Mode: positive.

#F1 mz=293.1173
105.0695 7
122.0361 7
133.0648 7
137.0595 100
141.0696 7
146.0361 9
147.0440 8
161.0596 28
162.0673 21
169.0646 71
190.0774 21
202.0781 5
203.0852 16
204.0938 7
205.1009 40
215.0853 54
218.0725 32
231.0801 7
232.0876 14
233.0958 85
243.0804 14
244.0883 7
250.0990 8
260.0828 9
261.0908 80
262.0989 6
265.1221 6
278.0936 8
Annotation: Ion formula C19H17O3+; adduct and structure open. Observed at 577 s.
Peak assignments: 105.0695 = C8H9+; 133.0648 = C9H9O+; 137.0595 = C8H9O2+; 141.0696 = C11H9+; 147.0440 = C9H7O2+; 161.0596 = C10H9O2+; 162.0673 = C10H10O2+•; 169.0646 = C12H9O+; 190.0774 = C15H10+•; 203.0852 = C16H11+; 205.1009 = C16H13+; 215.0853 = C17H11+; 218.0725 = C16H10O+•; 231.0801 = C17H11O+; 232.0876 = C17H12O+•; 233.0958 = C17H13O+; 243.0804 = C18H11O+; 261.0908 = C18H13O2+; 265.1221 = C18H17O2+

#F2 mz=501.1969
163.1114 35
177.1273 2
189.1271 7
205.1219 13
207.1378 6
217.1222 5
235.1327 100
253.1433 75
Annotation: Ion formula C23H33O12+; adduct and structure open. Observed at 578 s.
Peak assignments: 163.1114 = C11H15O+; 189.1271 = C13H17O+; 205.1219 = C13H17O2+; 207.1378 = C13H19O2+; 217.1222 = C14H17O2+; 235.1327 = C14H19O3+; 253.1433 = C14H21O4+

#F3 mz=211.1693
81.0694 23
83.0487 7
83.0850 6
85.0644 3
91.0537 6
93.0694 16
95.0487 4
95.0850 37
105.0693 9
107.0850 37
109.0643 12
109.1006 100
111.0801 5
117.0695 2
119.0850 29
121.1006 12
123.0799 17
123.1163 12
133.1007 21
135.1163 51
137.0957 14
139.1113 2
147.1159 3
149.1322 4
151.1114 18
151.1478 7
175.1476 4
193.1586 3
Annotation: Ion formula C13H23O2+; adduct and structure open. Observed at 583 s.
Peak assignments: 81.0694 = C6H9+; 83.0487 = C5H7O+; 83.0850 = C6H11+; 91.0537 = C7H7+; 93.0694 = C7H9+; 95.0850 = C7H11+; 105.0693 = C8H9+; 107.0850 = C8H11+; 109.0643 = C7H9O+; 109.1006 = C8H13+; 111.0801 = C7H11O+; 121.1006 = C9H13+; 123.0799 = C8H11O+; 123.1163 = C9H15+; 133.1007 = C10H13+; 135.1163 = C10H15+; 137.0957 = C9H13O+; 149.1322 = C11H17+; 151.1114 = C10H15O+; 151.1478 = C11H19+; 175.1476 = C13H19+

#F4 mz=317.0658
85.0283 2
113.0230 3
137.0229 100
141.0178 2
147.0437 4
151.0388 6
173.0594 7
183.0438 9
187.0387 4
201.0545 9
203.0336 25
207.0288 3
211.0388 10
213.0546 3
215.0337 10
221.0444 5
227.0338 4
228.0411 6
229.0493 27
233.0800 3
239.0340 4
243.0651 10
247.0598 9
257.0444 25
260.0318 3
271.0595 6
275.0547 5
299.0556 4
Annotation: Ion formula C16H13O7+; adduct and structure open. Observed at 579 s.
Peak assignments: 137.0229 = C7H5O3+; 151.0388 = C8H7O3+; 173.0594 = C11H9O2+; 183.0438 = C12H7O2+; 187.0387 = C11H7O3+; 201.0545 = C12H9O3+; 203.0336 = C11H7O4+; 211.0388 = C13H7O3+; 215.0337 = C12H7O4+; 221.0444 = C11H9O5+; 227.0338 = C13H7O4+; 229.0493 = C13H9O4+; 243.0651 = C14H11O4+; 247.0598 = C13H11O5+; 257.0444 = C14H9O5+; 271.0595 = C15H11O5+; 275.0547 = C14H11O6+

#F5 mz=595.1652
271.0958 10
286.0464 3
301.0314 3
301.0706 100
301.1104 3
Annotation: Ion formula C27H31O15+; adduct and structure open. Likely class: Flavonoids. Observed at 578 s.
Peak assignments: 271.0958 = C16H15O4+; 301.0706 = C16H13O6+
Possible structures (probability): 0.12 Peonidin 3-O-sambubioside, COc1cc(-c2[o+]c3cc(O)cc(O)c3cc2OC2OC(CO)C(O)C(O)C2OC2OCC(O)C(O)C2O)ccc1O as [M]+; 0.04 3'-Methoxyapiin, COc1cc(-c2cc(=O)c3c(O)cc(OC4OC(CO)C(O)C(O)C4OC4OCC(O)(CO)C4O)cc3o2)ccc1O as [M+H]+; 0.84 something else

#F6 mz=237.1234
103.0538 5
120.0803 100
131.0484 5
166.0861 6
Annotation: Likely formula C12H16N2O3 ([M+H]+, ion C12H17N2O3+). Likely class: Carboxylic acids and derivatives. Observed at 580 s.
Peak assignments: 103.0538 = C8H7+; 120.0803 = C8H10N+; 131.0484 = C9H7O+; 166.0861 = C9H12NO2+
Possible structures for C12H16N2O3 [M+H]+ (probability): 0.14 2-(ethylcarbamoylamino)-3-phenylpropanoic acid, CCNC(=O)NC(Cc1ccccc1)C(=O)O; 0.11 Ala-phe, CC(N)C(=O)NC(Cc1ccccc1)C(=O)O; 0.05 beta-Ala-Phe, NCCC(=O)NC(Cc1ccccc1)C(=O)O; 0.70 something else

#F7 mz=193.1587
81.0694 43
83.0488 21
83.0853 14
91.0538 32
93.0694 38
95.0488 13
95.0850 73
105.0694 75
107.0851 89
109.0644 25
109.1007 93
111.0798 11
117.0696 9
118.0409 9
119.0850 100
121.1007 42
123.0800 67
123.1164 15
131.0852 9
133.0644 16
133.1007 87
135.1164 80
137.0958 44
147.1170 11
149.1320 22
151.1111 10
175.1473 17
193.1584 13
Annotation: Ion formula C13H21O+; adduct and structure open. Observed at 583 s.
Peak assignments: 81.0694 = C6H9+; 83.0488 = C5H7O+; 83.0853 = C6H11+; 91.0538 = C7H7+; 93.0694 = C7H9+; 95.0488 = C6H7O+; 95.0850 = C7H11+; 105.0694 = C8H9+; 107.0851 = C8H11+; 109.0644 = C7H9O+; 109.1007 = C8H13+; 111.0798 = C7H11O+; 119.0850 = C9H11+; 121.1007 = C9H13+; 123.0800 = C8H11O+; 123.1164 = C9H15+; 131.0852 = C10H11+; 133.1007 = C10H13+; 135.1164 = C10H15+; 137.0958 = C9H13O+; 147.1170 = C11H15+; 149.1320 = C11H17+; 151.1111 = C10H15O+; 175.1473 = C13H19+; 193.1584 = precursor

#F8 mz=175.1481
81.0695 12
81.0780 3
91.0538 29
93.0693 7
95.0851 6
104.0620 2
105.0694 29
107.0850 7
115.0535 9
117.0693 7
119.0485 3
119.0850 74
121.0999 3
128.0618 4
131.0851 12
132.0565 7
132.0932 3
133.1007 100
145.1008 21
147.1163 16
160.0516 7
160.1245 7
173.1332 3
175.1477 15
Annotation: Ion formula C13H19+; adduct and structure open. Observed at 584 s.
Peak assignments: 81.0695 = C6H9+; 91.0538 = C7H7+; 93.0693 = C7H9+; 95.0851 = C7H11+; 105.0694 = C8H9+; 107.0850 = C8H11+; 117.0693 = C9H9+; 119.0850 = C9H11+; 131.0851 = C10H11+; 133.1007 = C10H13+; 145.1008 = C11H13+; 147.1163 = C11H15+; 175.1477 = precursor
Possible structures for C13H20O [M+H-H2O]+ (probability): 0.12 2,5,5-trimethyl-1,3,6,7-tetrahydronaphthalen-2-ol, CC1(O)CC=C2C(=CCCC2(C)C)C1; 0.03 CC1=CC2=CC(O)CC(C)(C)C2CC1 (in silico); 0.85 something else

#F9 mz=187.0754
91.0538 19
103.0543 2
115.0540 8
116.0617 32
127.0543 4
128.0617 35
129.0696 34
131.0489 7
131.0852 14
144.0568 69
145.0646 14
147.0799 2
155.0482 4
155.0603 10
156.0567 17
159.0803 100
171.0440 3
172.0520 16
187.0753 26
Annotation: Ion formula C12H11O2+; adduct and structure open. Observed at 569 s.
Peak assignments: 91.0538 = C7H7+; 115.0540 = C9H7+; 116.0617 = C9H8+•; 128.0617 = C10H8+•; 129.0696 = C10H9+; 131.0489 = C9H7O+; 131.0852 = C10H11+; 144.0568 = C10H8O+•; 145.0646 = C10H9O+; 156.0567 = C11H8O+•; 159.0803 = C11H11O+; 172.0520 = C11H8O2+•; 187.0753 = precursor

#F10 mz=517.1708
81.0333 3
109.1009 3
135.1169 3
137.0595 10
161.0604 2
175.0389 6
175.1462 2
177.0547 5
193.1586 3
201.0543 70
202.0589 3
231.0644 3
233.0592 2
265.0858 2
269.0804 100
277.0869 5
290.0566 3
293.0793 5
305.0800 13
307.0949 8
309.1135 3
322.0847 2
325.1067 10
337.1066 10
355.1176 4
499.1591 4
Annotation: Ion formula C26H29O11+; adduct and structure open. Observed at 581 s.
Peak assignments: 137.0595 = C8H9O2+; 175.0389 = C10H7O3+; 177.0547 = C10H9O3+; 201.0543 = C12H9O3+; 269.0804 = C16H13O4+; 293.0793 = C18H13O4+; 305.0800 = C19H13O4+; 307.0949 = C19H15O4+; 325.1067 = C19H17O5+; 337.1066 = C20H17O5+; 499.1591 = C26H27O10+

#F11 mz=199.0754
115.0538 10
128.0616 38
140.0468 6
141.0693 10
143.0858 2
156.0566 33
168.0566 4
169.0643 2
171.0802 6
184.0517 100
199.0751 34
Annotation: Ion formula C13H11O2+; adduct and structure open. Observed at 570 s.
Peak assignments: 115.0538 = C9H7+; 128.0616 = C10H8+•; 141.0693 = C11H9+; 156.0566 = C11H8O+•; 171.0802 = C12H11O+; 184.0517 = C12H8O2+•; 199.0751 = precursor

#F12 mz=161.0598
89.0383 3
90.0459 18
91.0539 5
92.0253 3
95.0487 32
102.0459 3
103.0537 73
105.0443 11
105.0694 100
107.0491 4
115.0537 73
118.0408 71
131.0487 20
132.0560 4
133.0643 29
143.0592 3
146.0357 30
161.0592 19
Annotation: Ion formula C10H9O2+; adduct and structure open. Observed at 569 s.
Peak assignments: 90.0459 = C7H6+•; 91.0539 = C7H7+; 95.0487 = C6H7O+; 103.0537 = C8H7+; 105.0694 = C8H9+; 115.0537 = C9H7+; 118.0408 = C8H6O+•; 131.0487 = C9H7O+; 133.0643 = C9H9O+; 146.0357 = C9H6O2+•; 161.0592 = precursor

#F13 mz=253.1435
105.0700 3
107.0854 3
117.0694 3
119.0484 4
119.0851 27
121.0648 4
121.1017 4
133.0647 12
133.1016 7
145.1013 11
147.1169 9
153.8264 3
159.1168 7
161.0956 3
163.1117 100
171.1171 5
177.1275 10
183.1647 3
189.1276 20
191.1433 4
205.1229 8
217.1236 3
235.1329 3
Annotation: Likely formula C14H20O4 ([M+H]+, ion C14H21O4+). Observed at 577 s.
Peak assignments: 119.0851 = C9H11+; 121.1017 = C9H13+; 133.0647 = C9H9O+; 133.1016 = C10H13+; 145.1013 = C11H13+; 147.1169 = C11H15+; 159.1168 = C12H15+; 163.1117 = C11H15O+; 171.1171 = C13H15+; 177.1275 = C12H17O+; 189.1276 = C13H17O+

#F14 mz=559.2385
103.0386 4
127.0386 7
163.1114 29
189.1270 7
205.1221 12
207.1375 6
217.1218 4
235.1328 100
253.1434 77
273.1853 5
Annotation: Ion formula C26H39O13+; adduct and structure open. Observed at 581 s.
Peak assignments: 127.0386 = C6H7O3+; 163.1114 = C11H15O+; 189.1270 = C13H17O+; 205.1221 = C13H17O2+; 207.1375 = C13H19O2+; 235.1328 = C14H19O3+; 253.1434 = C14H21O4+

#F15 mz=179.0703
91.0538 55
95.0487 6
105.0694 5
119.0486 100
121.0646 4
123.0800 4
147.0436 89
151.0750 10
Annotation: Ion formula C10H11O3+; adduct and structure open. Observed at 569 s.
Peak assignments: 91.0538 = C7H7+; 95.0487 = C6H7O+; 105.0694 = C8H9+; 119.0486 = C8H7O+; 123.0800 = C8H11O+; 147.0436 = C9H7O2+; 151.0750 = C9H11O2+

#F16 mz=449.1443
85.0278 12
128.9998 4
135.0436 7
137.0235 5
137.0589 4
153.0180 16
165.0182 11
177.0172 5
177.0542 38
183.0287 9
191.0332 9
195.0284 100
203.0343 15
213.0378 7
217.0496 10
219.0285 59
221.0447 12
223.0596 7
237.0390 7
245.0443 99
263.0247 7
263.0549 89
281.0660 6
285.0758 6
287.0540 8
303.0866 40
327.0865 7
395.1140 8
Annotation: Likely formula C22H24O10 ([M+H]+, ion C22H25O10+). Likely class: Flavonoids. Observed at 578 s.
Peak assignments: 85.0278 = C4H5O2+; 135.0436 = C8H7O2+; 137.0235 = C7H5O3+; 137.0589 = C8H9O2+; 153.0180 = C7H5O4+; 165.0182 = C8H5O4+; 177.0172 = C9H5O4+; 177.0542 = C10H9O3+; 183.0287 = C8H7O5+; 191.0332 = C10H7O4+; 195.0284 = C9H7O5+; 213.0378 = C9H9O6+; 217.0496 = C12H9O4+; 219.0285 = C11H7O5+; 221.0447 = C11H9O5+; 223.0596 = C11H11O5+; 237.0390 = C11H9O6+; 245.0443 = C13H9O5+; 263.0549 = C13H11O6+; 287.0540 = C15H11O6+

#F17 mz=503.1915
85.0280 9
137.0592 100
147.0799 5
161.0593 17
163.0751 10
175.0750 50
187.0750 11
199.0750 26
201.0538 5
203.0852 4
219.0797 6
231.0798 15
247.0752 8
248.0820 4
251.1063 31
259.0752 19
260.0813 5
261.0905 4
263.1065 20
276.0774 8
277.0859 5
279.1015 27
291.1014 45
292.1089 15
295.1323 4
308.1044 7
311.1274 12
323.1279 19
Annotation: Ion formula C26H31O10+; adduct and structure open. Observed at 574 s.
Peak assignments: 85.0280 = C4H5O2+; 137.0592 = C8H9O2+; 147.0799 = C10H11O+; 161.0593 = C10H9O2+; 163.0751 = C10H11O2+; 175.0750 = C11H11O2+; 187.0750 = C12H11O2+; 199.0750 = C13H11O2+; 201.0538 = C12H9O3+; 203.0852 = C16H11+; 219.0797 = C16H11O+; 231.0798 = C17H11O+; 247.0752 = C17H11O2+; 251.1063 = C17H15O2+; 259.0752 = C18H11O2+; 261.0905 = C18H13O2+; 263.1065 = C18H15O2+; 277.0859 = C18H13O3+; 279.1015 = C18H15O3+; 291.1014 = C19H15O3+; 292.1089 = C19H16O3+•; 311.1274 = C19H19O4+

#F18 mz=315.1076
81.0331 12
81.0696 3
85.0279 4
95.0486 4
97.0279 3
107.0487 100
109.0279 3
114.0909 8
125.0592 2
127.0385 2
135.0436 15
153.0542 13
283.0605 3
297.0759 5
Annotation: Likely formula C14H18O8 ([M+H]+, ion C14H19O8+). Observed at 573 s.
Peak assignments: 81.0331 = C5H5O+; 95.0486 = C6H7O+; 107.0487 = C7H7O+; 135.0436 = C8H7O2+; 153.0542 = C8H9O3+

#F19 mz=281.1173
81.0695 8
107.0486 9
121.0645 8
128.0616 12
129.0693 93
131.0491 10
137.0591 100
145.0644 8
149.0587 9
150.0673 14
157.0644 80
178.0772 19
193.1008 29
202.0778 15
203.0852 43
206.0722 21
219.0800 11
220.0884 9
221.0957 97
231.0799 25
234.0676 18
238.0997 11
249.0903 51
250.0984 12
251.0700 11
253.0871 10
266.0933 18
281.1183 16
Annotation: Ion formula C18H17O3+; adduct and structure open. Observed at 578 s.
Peak assignments: 81.0695 = C6H9+; 107.0486 = C7H7O+; 121.0645 = C8H9O+; 128.0616 = C10H8+•; 129.0693 = C10H9+; 131.0491 = C9H7O+; 137.0591 = C8H9O2+; 145.0644 = C10H9O+; 149.0587 = C9H9O2+; 150.0673 = C9H10O2+•; 157.0644 = C11H9O+; 178.0772 = C14H10+•; 193.1008 = C15H13+; 202.0778 = C16H10+•; 203.0852 = C16H11+; 206.0722 = C15H10O+•; 219.0800 = C16H11O+; 221.0957 = C16H13O+; 231.0799 = C17H11O+; 234.0676 = C16H10O2+•; 249.0903 = C17H13O2+; 250.0984 = C17H14O2+•; 251.0700 = C16H11O3+; 266.0933 = C17H14O3+•; 281.1183 = precursor

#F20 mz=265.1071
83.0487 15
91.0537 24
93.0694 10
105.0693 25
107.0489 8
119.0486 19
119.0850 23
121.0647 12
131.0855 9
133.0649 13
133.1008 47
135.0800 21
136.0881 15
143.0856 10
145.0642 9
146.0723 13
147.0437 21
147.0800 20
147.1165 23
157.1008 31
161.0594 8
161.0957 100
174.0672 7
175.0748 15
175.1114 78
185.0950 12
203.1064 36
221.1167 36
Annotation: Ion formula C14H17O5+; adduct and structure open. Observed at 573 s.
Peak assignments: 83.0487 = C5H7O+; 91.0537 = C7H7+; 93.0694 = C7H9+; 105.0693 = C8H9+; 107.0489 = C7H7O+; 119.0486 = C8H7O+; 119.0850 = C9H11+; 121.0647 = C8H9O+; 131.0855 = C10H11+; 133.0649 = C9H9O+; 133.1008 = C10H13+; 135.0800 = C9H11O+; 136.0881 = C9H12O+•; 143.0856 = C11H11+; 145.0642 = C10H9O+; 146.0723 = C10H10O+•; 147.0437 = C9H7O2+; 147.0800 = C10H11O+; 147.1165 = C11H15+; 157.1008 = C12H13+; 161.0594 = C10H9O2+; 161.0957 = C11H13O+; 175.0748 = C11H11O2+; 175.1114 = C12H15O+; 185.0950 = C13H13O+; 203.1064 = C13H15O2+; 221.1167 = C13H17O3+

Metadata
Species: Sorghum bicolor
Acquired on: Orbitrap Fusion
Study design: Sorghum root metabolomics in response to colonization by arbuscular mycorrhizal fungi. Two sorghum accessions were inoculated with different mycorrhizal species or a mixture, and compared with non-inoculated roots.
Strain: accession PI29
Material: root
Method: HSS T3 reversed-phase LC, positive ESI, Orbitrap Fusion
Study: Sorghum Root Metabolomics
